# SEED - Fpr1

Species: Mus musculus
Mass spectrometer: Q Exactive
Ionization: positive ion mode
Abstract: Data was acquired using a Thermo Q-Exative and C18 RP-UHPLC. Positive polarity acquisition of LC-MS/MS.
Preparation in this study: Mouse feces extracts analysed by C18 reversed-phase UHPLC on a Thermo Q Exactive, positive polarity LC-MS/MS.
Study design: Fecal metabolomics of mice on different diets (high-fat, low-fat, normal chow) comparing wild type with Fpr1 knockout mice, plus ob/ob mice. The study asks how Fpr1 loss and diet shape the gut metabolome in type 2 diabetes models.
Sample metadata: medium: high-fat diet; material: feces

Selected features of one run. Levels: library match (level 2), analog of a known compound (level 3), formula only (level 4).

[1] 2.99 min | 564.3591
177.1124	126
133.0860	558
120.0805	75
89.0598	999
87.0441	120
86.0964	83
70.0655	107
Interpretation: Best structure, with high confidence: dodecaethylene glycol, OCCOCCOCCOCCOCCOCCOCCOCCOCCOCCOCCOCCO (C24H50O13, [M+NH4]+). Likely class: Organooxygen compounds. Confidence 0.95.
Peaks:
- 87.0441 = C4H7O2+
- 89.0598 = C4H9O2+ (*CCOCCO)
- 133.0860 = C6H13O3+ (*CCOCCOCCO)
- 177.1124 = C8H17O4+ (*CCOCCOCCOCCO)
Ranked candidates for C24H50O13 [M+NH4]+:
- dodecaethylene glycol, OCCOCCOCCOCCOCCOCCOCCOCCOCCOCCOCCOCCO 95%
- other 5%

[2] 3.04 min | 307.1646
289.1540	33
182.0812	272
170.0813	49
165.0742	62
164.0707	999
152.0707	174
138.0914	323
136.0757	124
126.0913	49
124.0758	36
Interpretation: The ion is C16H23N2O4+. Confidence 0.99.
Peaks:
- 126.0913 = C7H12NO+
- 136.0757 = C8H10NO+
- 138.0914 = C8H12NO+
- 152.0707 = C8H10NO2+
- 164.0707 = C9H10NO2+
- 170.0813 = C8H12NO3+
- 182.0812 = C9H12NO3+

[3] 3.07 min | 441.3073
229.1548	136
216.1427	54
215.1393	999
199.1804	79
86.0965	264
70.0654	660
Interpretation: C22H41N4O5+; most likely C22H40N4O5 as [M+H]+. No structure assigned. Likely class: Polypeptides. Confidence 1.00.
Peaks:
- 70.0654 = C4H8N+
- 86.0965 = C5H12N+
- 199.1804 = C11H23N2O+
- 215.1393 = C10H19N2O3+
- 229.1548 = C11H21N2O3+
Ranked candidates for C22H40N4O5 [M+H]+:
- CCC(C)C(NC(=O)C(N)CC(C)C)C(=O)N1CCCC1C(=O)NC(C(=O)O)C(C)C (in silico) 4%
- CC(C)CC(N)C(=O)NC(CC(C)C)C(=O)N1CCCC1C(=O)NC(C(=O)O)C(C)C (in silico) 3%
- CCC(C)C(N)C(=O)NC(C(=O)N1CCCC1C(=O)NC(C(=O)O)C(C)C)C(C)CC (in silico) 3%
- other 90%

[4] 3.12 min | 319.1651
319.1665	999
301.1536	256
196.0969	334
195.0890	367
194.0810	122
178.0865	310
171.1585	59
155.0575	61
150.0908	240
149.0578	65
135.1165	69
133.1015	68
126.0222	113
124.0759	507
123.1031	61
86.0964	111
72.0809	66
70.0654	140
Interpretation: The ion is C17H23N2O4+. Confidence 0.98.
Peaks:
- 70.0654 = C4H8N+
- 72.0809 = C4H10N+
- 86.0964 = C5H12N+
- 124.0759 = C7H10NO+
- 133.1015 = C10H13+
- 135.1165 = C10H15+
- 150.0908 = C9H12NO+
- 155.0575 = C7H9NO3+•
- 178.0865 = C10H12NO2+
- 194.0810 = C10H12NO3+
- 195.0890 = C10H13NO3+•
- 196.0969 = C10H14NO3+
- 319.1665 = C17H23N2O4+ (precursor)

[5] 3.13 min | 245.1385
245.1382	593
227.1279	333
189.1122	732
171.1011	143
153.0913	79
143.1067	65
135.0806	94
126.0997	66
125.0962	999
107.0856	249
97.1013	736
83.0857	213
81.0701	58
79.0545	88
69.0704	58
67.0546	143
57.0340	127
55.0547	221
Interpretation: The ion is C12H21O5+. Confidence 0.99.
Peaks:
- 55.0547 = C4H7+
- 57.0340 = C3H5O+
- 67.0546 = C5H7+
- 69.0704 = C5H9+
- 79.0545 = C6H7+
- 81.0701 = C6H9+
- 83.0857 = C6H11+
- 97.1013 = C7H13+
- 107.0856 = C8H11+
- 125.0962 = C8H13O+
- 135.0806 = C9H11O+
- 143.1067 = C8H15O2+
- 153.0913 = C9H13O2+ loss of C3H8O3
- 171.1011 = C9H15O3+ loss of C3H6O2
- 189.1122 = C9H17O4+ loss of C3H4O
- 227.1279 = C12H19O4+ loss of H2O
- 245.1382 = C12H21O5+ (precursor)

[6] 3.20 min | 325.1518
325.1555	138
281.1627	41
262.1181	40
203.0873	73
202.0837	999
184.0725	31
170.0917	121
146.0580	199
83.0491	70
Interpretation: The ion is C17H22N2NaO3+. Another ion of the same compound would help confirm this. Confidence 0.95.
Peaks:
- 83.0491 = C5H7O+
- 146.0580 = C7H9NNaO+
- 202.0837 = C10H13NNaO2+
- 281.1627 = C16H22N2NaO+ loss of CO2
- 325.1555 = C17H22N2NaO3+ (precursor)

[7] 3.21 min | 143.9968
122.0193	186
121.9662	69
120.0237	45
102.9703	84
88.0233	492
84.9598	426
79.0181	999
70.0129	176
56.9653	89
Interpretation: No confident match or formula.

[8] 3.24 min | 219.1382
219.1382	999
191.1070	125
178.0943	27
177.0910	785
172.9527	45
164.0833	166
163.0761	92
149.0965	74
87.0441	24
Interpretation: The ion is C14H19O2+. Confidence 0.99.
Peaks:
- 149.0965 = C10H13O+ loss of C4H6O
- 163.0761 = C10H11O2+ loss of C4H8
- 164.0833 = C10H12O2+•
- 177.0910 = C11H13O2+ loss of C3H6
- 191.1070 = C12H15O2+ loss of C2H4
- 219.1382 = C14H19O2+ (precursor)
Ranked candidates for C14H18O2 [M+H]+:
- 2,2,7,7-tetramethyl-3,6-dihydrofuro[3,2-g][1]benzofuran, CC1(C)Cc2ccc3c(c2O1)OC(C)(C)C3 24%
- 2,2-dimethyl-7-(2-methylprop-2-enoxy)-3H-1-benzofuran, C=C(C)COc1cccc2c1OC(C)(C)C2 17%
- other 59%

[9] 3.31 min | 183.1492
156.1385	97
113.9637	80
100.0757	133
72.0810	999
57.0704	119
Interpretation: The ion is C10H19N2O+. Confidence 1.00.
Peaks:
- 57.0704 = C4H9+
- 72.0810 = C4H10N+
- 100.0757 = C5H10NO+ loss of C5H9N
- 156.1385 = C9H18NO+ loss of HCN

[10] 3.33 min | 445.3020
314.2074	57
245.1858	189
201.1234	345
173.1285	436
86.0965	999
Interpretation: C21H41N4O6+; most likely C21H40N4O6 as [M+H]+. No structure assigned. Confidence 0.99.
Peaks:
- 86.0965 = C5H12N+
- 173.1285 = C8H17N2O2+
- 201.1234 = C9H17N2O3+
- 245.1858 = C12H25N2O3+
- 314.2074 = C15H28N3O4+

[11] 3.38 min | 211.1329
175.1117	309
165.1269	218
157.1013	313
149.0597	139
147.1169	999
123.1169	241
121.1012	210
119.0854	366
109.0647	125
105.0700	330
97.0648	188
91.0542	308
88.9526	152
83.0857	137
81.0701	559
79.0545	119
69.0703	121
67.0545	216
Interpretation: The ion is C12H19O3+. Possibly formed in the source. Confidence 1.00.
Peaks:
- 67.0545 = C5H7+
- 69.0703 = C5H9+
- 79.0545 = C6H7+
- 81.0701 = C6H9+
- 83.0857 = C6H11+
- 91.0542 = C7H7+
- 97.0648 = C6H9O+
- 105.0700 = C8H9+
- 109.0647 = C7H9O+
- 119.0854 = C9H11+ loss of C3H8O3
- 121.1012 = C9H13+ loss of C3H6O3
- 123.1169 = C9H15+ loss of C3H4O3
- 147.1169 = C11H15+ loss of CH2O2 + H2O
- 149.0597 = C9H9O2+ loss of C3H10O
- 157.1013 = C12H13+ loss of 3 H2O
- 165.1269 = C11H17O+ loss of CH2O2
- 175.1117 = C12H15O+ loss of 2 H2O

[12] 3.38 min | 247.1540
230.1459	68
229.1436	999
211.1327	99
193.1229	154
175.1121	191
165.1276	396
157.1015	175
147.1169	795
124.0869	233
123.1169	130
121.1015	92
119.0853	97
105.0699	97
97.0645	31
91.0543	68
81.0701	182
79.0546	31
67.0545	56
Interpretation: C12H23O5+; most likely C12H22O5 as [M+H]+. No structure assigned. Confidence 1.00.
Peaks:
- 67.0545 = C5H7+
- 81.0701 = C6H9+
- 91.0543 = C7H7+
- 105.0699 = C8H9+
- 119.0853 = C9H11+
- 121.1015 = C9H13+
- 123.1169 = C9H15+
- 147.1169 = C11H15+
- 157.1015 = C12H13+ loss of H10O5
- 165.1276 = C11H17O+ loss of CH6O4
- 175.1121 = C12H15O+ loss of H8O4
- 193.1229 = C12H17O2+ loss of 3 H2O
- 211.1327 = C12H19O3+ loss of 2 H2O
- 229.1436 = C12H21O4+ loss of H2O
Ranked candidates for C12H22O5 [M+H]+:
- 3-hydroxydodecanedioic acid, O=C(O)CCCCCCCCC(O)CC(=O)O 43%
- 6-hydroxydodecanedioic acid, O=C(O)CCCCCC(O)CCCCC(=O)O 8%
- 5-hydroxydodecanedioic acid, O=C(O)CCCCCCC(O)CCCC(=O)O 5%
- other 44%

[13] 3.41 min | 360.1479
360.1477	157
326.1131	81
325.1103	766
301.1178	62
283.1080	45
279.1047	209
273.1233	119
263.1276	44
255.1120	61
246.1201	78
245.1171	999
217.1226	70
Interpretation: C16H26NO6S+; most likely C16H22O6S as [M+NH4]+. No structure assigned. Confidence 0.90.
Peaks:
- 217.1226 = C14H17O2+
- 245.1171 = C15H17O3+
- 263.1276 = C15H19O4+ loss of CH7NO2S
- 279.1047 = C15H19O3S+ loss of CH7NO3
- 325.1103 = C16H21O5S+ loss of H2O + NH3
- 360.1477 = C16H26NO6S+ (precursor)
Ranked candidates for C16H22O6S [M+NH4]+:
- C=C1CC(O)C2C(CS(=O)OC)C(=O)OC2C2C(C)C(=O)CC12 15%
- CC1CC2OC(=O)C(CS(C)(=O)=O)C2C(O)C2(C)C(=O)C=CC12 7%
- C=C1CC(O)C2C(CS(C)(=O)=O)C(=O)OC2C2C(C)C(=O)CC12 7%
- other 71%

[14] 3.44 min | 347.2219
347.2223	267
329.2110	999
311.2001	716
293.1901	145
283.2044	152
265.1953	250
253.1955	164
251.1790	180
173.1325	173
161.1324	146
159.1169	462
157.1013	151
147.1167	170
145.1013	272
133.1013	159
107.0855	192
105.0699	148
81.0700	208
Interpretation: Level 3: related to the [M+H]+ ion of Digitoxigenin, CC12CCC(O)CC1CCC1C2CCC2(C)C(C3=CC(=O)OC3)CCC12O, with -C2H4 (-28.0313 Da). That gives C21H30O4 ([M+H]+). The scaffold is a hypothesis.
Peaks:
- 81.0700 = C6H9+
- 105.0699 = C8H9+
- 107.0855 = C8H11+
- 133.1013 = C10H13+
- 145.1013 = C11H13+
- 147.1167 = C11H15+
- 157.1013 = C12H13+
- 159.1169 = C12H15+
- 161.1324 = C12H17+
- 173.1325 = C13H17+
- 251.1790 = C19H23+ loss of C2H8O4
- 265.1953 = C20H25+ loss of CH6O4
- 293.1901 = C21H25O+ loss of 3 H2O
- 311.2001 = C21H27O2+ loss of 2 H2O
- 329.2110 = C21H29O3+ loss of H2O
- 347.2223 = C21H31O4+ (precursor)

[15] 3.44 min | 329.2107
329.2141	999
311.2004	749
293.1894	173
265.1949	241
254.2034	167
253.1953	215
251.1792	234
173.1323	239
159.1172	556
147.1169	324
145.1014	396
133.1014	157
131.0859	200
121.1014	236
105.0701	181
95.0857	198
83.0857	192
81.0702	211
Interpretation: Unassigned.

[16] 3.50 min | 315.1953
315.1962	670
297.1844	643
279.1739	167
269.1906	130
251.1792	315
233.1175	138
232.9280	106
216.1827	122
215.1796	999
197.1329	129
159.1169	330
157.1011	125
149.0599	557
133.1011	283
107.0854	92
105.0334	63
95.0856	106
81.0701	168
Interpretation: The ion is C20H27O3+. Confidence 0.99.
Peaks:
- 81.0701 = C6H9+
- 95.0856 = C7H11+
- 105.0334 = C7H5O+
- 107.0854 = C8H11+
- 133.1011 = C10H13+
- 149.0599 = C9H9O2+
- 157.1011 = C12H13+
- 159.1169 = C12H15+
- 197.1329 = C15H17+
- 215.1796 = C16H23+
- 233.1175 = C14H17O3+ loss of C6H10
- 251.1792 = C19H23+ loss of CH2O2 + H2O
- 269.1906 = C19H25O+ loss of CH2O2
- 279.1739 = C20H23O+ loss of 2 H2O
- 297.1844 = C20H25O2+ loss of H2O
- 315.1962 = C20H27O3+ (precursor)

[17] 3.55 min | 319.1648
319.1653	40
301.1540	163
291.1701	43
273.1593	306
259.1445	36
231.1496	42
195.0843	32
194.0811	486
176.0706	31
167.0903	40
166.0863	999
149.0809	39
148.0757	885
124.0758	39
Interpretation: C17H23N2O4+; most likely C17H22N2O4 as [M+H]+. No structure assigned. Confidence 0.96.
Peaks:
- 148.0757 = C9H10NO+
- 166.0863 = C9H12NO2+
- 194.0811 = C10H12NO3+
- 231.1496 = C14H19N2O+ loss of C3H4O3
- 273.1593 = C16H21N2O2+ loss of CH2O2
- 291.1701 = C16H23N2O3+ loss of CO
- 301.1540 = C17H21N2O3+ loss of H2O
- 319.1653 = C17H23N2O4+ (precursor)

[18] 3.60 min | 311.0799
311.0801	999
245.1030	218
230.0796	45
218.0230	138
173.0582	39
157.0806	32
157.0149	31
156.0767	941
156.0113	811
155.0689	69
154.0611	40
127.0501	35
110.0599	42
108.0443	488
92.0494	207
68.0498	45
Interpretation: [M+H]+, C12H14N4O4S, COc1cc(NS(=O)(=O)c2ccc(N)cc2)nc(OC)n1, Sulfadimethoxine [level 2] The spectrum does not separate it from Sulfadoxine (COc1ncnc(NS(=O)(=O)c2ccc(N)cc2)c1OC). (Benzene and substituted derivatives).
Peaks:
- 92.0494 = C6H6N+
- 108.0443 = C6H6NO+
- 110.0599 = C6H8NO+
- 127.0501 = C5H7N2O2+
- 154.0611 = C6H8N3O2+
- 156.0113 = C6H6NO2S+
- 156.0767 = C6H10N3O2+
- 218.0230 = C6H8N3O4S+ loss of C6H7N
- 245.1030 = C12H13N4O2+ loss of H2O2S
- 311.0801 = C12H15N4O4S+ (precursor)

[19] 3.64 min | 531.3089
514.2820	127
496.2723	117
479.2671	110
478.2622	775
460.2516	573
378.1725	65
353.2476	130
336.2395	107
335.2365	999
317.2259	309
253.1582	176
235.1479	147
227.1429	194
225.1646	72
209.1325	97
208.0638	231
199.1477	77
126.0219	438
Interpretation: C26H47N2O7S+; most likely C26H43NO7S as [M+NH4]+. No structure assigned. Likely class: Steroids and steroid derivatives. Confidence 0.98.
Peaks:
- 126.0219 = C2H8NO3S+
- 199.1477 = C15H19+
- 208.0638 = C7H14NO4S+
- 225.1646 = C17H21+
- 227.1429 = C16H19O+
- 460.2516 = C26H38NO4S+ loss of H9NO3
- 478.2622 = C26H40NO5S+ loss of 2 H2O + NH3
- 496.2723 = C26H42NO6S+ loss of H2O + NH3
- 514.2820 = C26H44NO7S+ loss of NH3
Ranked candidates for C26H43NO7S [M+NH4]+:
- 7-oxo-taurodeoxycholate, CC(CCC(=O)NCCS(=O)(=O)O)C1CCC2C3C(=O)CC4CC(O)CCC4(C)C3CC(O)C12C 44%
- other 56%

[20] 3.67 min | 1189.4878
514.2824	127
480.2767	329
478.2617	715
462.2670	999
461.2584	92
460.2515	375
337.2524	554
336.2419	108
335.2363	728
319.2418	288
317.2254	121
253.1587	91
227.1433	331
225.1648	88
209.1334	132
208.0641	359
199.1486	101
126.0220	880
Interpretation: Unassigned.

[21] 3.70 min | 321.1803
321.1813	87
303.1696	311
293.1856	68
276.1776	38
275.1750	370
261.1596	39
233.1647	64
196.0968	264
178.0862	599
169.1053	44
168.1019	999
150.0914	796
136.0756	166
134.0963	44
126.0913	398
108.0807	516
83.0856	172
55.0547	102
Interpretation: The ion is C17H25N2O4+. Confidence 1.00.
Peaks:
- 55.0547 = C4H7+
- 83.0856 = C6H11+
- 108.0807 = C7H10N+
- 126.0913 = C7H12NO+
- 134.0963 = C9H12N+
- 136.0756 = C8H10NO+
- 150.0914 = C9H12NO+
- 168.1019 = C9H14NO2+
- 178.0862 = C10H12NO2+
- 196.0968 = C10H14NO3+
- 233.1647 = C14H21N2O+ loss of C3H4O3
- 275.1750 = C16H23N2O2+ loss of CH2O2
- 293.1856 = C16H25N2O3+ loss of CO
- 303.1696 = C17H23N2O3+ loss of H2O
- 321.1813 = C17H25N2O4+ (precursor)

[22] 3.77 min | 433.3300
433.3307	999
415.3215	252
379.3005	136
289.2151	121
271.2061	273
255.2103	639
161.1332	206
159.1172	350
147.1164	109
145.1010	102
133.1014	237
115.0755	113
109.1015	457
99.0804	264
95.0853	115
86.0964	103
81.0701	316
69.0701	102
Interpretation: Precursor ion composition C27H45O4+; no structure assigned.
Peaks:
- 69.0701 = C5H9+
- 81.0701 = C6H9+
- 95.0853 = C7H11+
- 99.0804 = C6H11O+
- 109.1015 = C8H13+
- 115.0755 = C6H11O2+
- 133.1014 = C10H13+
- 145.1010 = C11H13+
- 147.1164 = C11H15+
- 159.1172 = C12H15+
- 161.1332 = C12H17+
- 255.2103 = C19H27+
- 271.2061 = C19H27O+
- 379.3005 = C27H39O+ loss of 3 H2O
- 415.3215 = C27H43O3+ loss of H2O
- 433.3307 = C27H45O4+ (precursor)

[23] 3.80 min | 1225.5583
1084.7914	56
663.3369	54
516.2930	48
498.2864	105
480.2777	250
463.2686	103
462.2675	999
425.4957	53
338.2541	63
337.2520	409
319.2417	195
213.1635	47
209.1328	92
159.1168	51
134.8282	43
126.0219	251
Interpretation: No annotation.

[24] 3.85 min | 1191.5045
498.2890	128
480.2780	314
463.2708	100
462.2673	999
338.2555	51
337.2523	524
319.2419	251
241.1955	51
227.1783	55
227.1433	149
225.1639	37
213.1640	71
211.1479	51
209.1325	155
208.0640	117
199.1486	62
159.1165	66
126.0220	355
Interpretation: Unassigned.

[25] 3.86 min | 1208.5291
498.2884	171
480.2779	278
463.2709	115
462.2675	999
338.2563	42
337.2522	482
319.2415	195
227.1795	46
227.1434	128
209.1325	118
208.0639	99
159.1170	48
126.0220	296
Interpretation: Unknown.

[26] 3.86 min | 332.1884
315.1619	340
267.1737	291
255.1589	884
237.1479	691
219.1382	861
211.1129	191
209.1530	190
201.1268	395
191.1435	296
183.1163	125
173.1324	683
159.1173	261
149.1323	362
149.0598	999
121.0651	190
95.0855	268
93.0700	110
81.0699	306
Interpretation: The ion is C16H30NO4S+. Confidence 0.90.
Peaks:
- 81.0699 = C6H9+
- 93.0700 = C7H9+
- 95.0855 = C7H11+
- 121.0651 = C8H9O+
- 149.0598 = C9H9O2+
- 149.1323 = C11H17+
- 159.1173 = C12H15+
- 173.1324 = C13H17+
- 183.1163 = C14H15+
- 191.1435 = C13H19O+
- 201.1268 = C14H17O+
- 209.1530 = C13H21O2+
- 219.1382 = C14H19O2+
- 237.1479 = C14H21O3+ loss of C2H9NOS
- 255.1589 = C14H23O4+ loss of C2H7NS
- 315.1619 = C16H27O4S+ loss of NH3

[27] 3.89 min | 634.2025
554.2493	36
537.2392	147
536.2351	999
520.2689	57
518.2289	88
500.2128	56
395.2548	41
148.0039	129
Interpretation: Not annotated.

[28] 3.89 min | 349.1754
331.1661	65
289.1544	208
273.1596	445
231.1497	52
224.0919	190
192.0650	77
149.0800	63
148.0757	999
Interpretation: C18H25N2O5+ fits the precursor and fragments; [M+H]+ of C18H24N2O5. Structure not assigned.
Peaks:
- 148.0757 = C9H10NO+
- 192.0650 = C10H10NO3+
- 224.0919 = C11H14NO4+
- 231.1497 = C14H19N2O+
- 273.1596 = C16H21N2O2+ loss of C2H4O3
- 289.1544 = C16H21N2O3+ loss of C2H4O2
- 331.1661 = C18H23N2O4+ loss of H2O

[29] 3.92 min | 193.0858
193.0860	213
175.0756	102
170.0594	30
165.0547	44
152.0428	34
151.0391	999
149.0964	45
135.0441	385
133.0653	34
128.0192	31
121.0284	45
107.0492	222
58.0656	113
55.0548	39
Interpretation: The ion is C11H13O3+. Confidence 1.00.
Peaks:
- 107.0492 = C7H7O+ loss of C4H6O2
- 121.0284 = C7H5O2+ loss of C4H8O
- 135.0441 = C8H7O2+ loss of C3H6O
- 149.0964 = C10H13O+ loss of CO2
- 151.0391 = C8H7O3+ loss of C3H6
- 165.0547 = C9H9O3+ loss of C2H4
- 175.0756 = C11H11O2+ loss of H2O
- 193.0860 = C11H13O3+ (precursor)
